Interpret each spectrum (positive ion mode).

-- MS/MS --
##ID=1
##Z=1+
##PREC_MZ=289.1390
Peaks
    86.0602;8 (C4H8NO+)
    98.0600;10 (C5H8NO+)
    104.0706;10 (C4H10NO2+)
    112.0392;10 (C5H6NO2+)
    122.0600;7 (C7H8NO+)
    122.0810;7 (C4H12NO3+)
    128.0703;20 (C6H10NO2+)
    173.0118;13
    193.0966;8 (C10H13N2O2+)
    198.0757;15 (C9H12NO4+)
    209.0918;46 (C10H13N2O3+)
    211.1073;8 (C10H15N2O3+)
    227.1023;26 (C10H15N2O4+)
    241.1180;85 (C11H17N2O4+)
    257.1129;100 (C11H17N2O5+)
    259.1286;54 (C11H19N2O5+)
    271.1283;33 (C12H19N2O5+)
    289.1393;33 (precursor)
Annotation: Ion formula C12H21N2O6+; adduct and structure open. Observed at 0.5 min.

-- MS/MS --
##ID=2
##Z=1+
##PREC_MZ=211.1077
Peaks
    96.0681;1
    98.9752;1
    107.0602;2 (C6H7N2+)
    108.0440;1
    108.0682;1
    109.0759;1
    119.0177;1
    123.0441;1
    123.0552;1
    125.0708;40 (C6H9N2O+)
    158.9963;1
    163.0859;2 (C9H11N2O+)
    165.0659;2 (C8H9N2O2+)
    170.0809;10 (C8H12NO3+)
    193.0488;1
    193.0977;1
    211.1075;100 (precursor)
Annotation: Ion formula C10H15N2O3+; adduct and structure open. Observed at 0.4 min.

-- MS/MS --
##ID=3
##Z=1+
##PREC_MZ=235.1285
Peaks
    86.0601;14 (C4H8NO+)
    102.0549;48 (C4H8NO2+)
    104.0705;42 (C4H10NO2+)
    116.0704;13 (C5H10NO2+)
    132.0654;45 (C5H10NO3+)
    134.0810;6 (C5H12NO3+)
    146.0810;6 (C6H12NO3+)
    158.0810;6 (C7H12NO3+)
    160.0603;18 (C6H10NO4+)
    170.0810;14 (C8H12NO3+)
    187.1075;18 (C8H15N2O3+)
    188.0915;9 (C8H14NO4+)
    189.0867;9 (C7H13N2O4+)
    205.1181;9 (C8H17N2O4+)
    206.1018;6 (C8H16NO5+)
    217.0821;6
    218.1022;7 (C9H16NO5+)
    235.1287;100 (precursor)
Annotation: Ion formula C9H19N2O5+; adduct and structure open. Observed at 0.3 min.

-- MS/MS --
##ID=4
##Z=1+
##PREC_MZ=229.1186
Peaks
    96.0684;2
    98.0599;8 (C5H8NO+)
    114.0549;5 (C5H8NO2+)
    124.0756;8 (C7H10NO+)
    125.0708;76 (C6H9N2O+)
    132.0653;9 (C5H10NO3+)
    142.0861;59 (C7H12NO2+)
    163.0859;3
    170.0810;10 (C8H12NO3+)
    198.0996;5
    199.1075;5 (C9H15N2O3+)
    211.1075;100 (C10H15N2O3+)
    229.1198;64 (precursor)
Annotation: Level 4: C10H17N2O4+. Observed at 0.4 min.

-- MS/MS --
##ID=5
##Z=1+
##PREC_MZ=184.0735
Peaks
    86.0964;48 (C5H12N+)
    98.9840;3 (H4O4P+)
    104.1069;5 (C5H14NO+ choline)
    124.9997;39 (C2H6O4P+)
    128.0341;1
    148.0389;2
    161.0292;1
    166.0498;9
    166.0851;1
    166.1223;1
    184.0734;100 (precursor)
Annotation: C5H14NO4P, seen as [M+H]+. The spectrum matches Phosphocholine, P(=O)([O-])(O)OCC[N+](C)(C)C (MSI level 2). Class: Organic nitrogen compounds / Organonitrogen compounds. Observed at 0.4 min.

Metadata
Source given for the study: Homo sapiens
MS platform: Q Exactive
Sample: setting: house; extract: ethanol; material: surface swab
Data set: Homechem LCMS data
Keywords: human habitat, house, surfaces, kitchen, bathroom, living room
